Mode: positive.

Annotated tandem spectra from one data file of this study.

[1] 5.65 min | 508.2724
67.054:49[C5H7+] 69.070:35[C5H9+] 79.054:49[C6H7+] 81.070:100[C6H9+] 111.026:48[C6H7S+] 112.021:67[C5H6NS+] 123.026:36[C7H7S+] 152.053:32[C8H10NS+] 164.053:97[C9H10NS+] 178.068:39[C10H12NS+]
ID: Epothilone B, CC(=Cc1csc(C)n1)C1CC2OC2(C)CCCC(C)C(O)C(C)C(=O)C(C)(C)C(O)CC(=O)O1 or a close isomer (C27H41NO6S, [M+H]+).
Ranked candidates for C27H41NO6S [M+H]+: Epothilone B, CC(=Cc1csc(C)n1)C1CC2OC2(C)CCCC(C)C(O)C(C)C(=O)C(C)(C)C(O)CC(=O)O1 45%; CC(=Cc1csc(C)n1)C1OC(=O)CC(O)C(C)(C)C(=O)C(C)C(O)C(C)CCCC2OC2C1C 7%; CC(=Cc1csc(C)n1)C1CC(O)C2(C)CCCC(C)C(O)C(C)C(=O)C(C)(C)C(CC(=O)O1)O2 6%; CC1=CCC(C(C)=Cc2csc(C)n2)OC(=O)CC(O)C(C)(C)C(=O)C(C)C(O)C(C)CCC1O 3%; CCC1C(=O)C(C)(C)C(O)CC(=O)OC(C(C)=Cc2csc(C)n2)CC2OC2CCCC(C)C1O (in silico) 3%; none of these 36%

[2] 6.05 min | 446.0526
116.062:100[C9H8+•] 194.980:13[C9H8Br+ (*CC=Cc1ccc(Br)cc1)]
ID: [M+H]+ of C20H20BrN3O2S: O=S(=O)(NCCNCC=Cc1ccc(Br)cc1)c1cccc2cnccc12.
Ranked candidates for C20H20BrN3O2S [M+H]+: O=S(=O)(NCCNCC=Cc1ccc(Br)cc1)c1cccc2cnccc12 91%; none of these 9%

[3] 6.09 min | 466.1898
93.057:4 96.081:11[C6H10N+] 122.096:6[C8H12N+] 126.010:5 128.026:4 140.997:17 144.021:5 168.992:6 184.016:100 187.003:5
ID: [M+H]+ of C23H29ClFN3O4: Cisapride, COc1cc(N)c(Cl)cc1C(=O)NC1CCN(CCCOc2ccc(F)cc2)CC1OC.
Ranked candidates for C23H29ClFN3O4 [M+H]+: Cisapride, COc1cc(N)c(Cl)cc1C(=O)NC1CCN(CCCOc2ccc(F)cc2)CC1OC 100%; none of these 0%
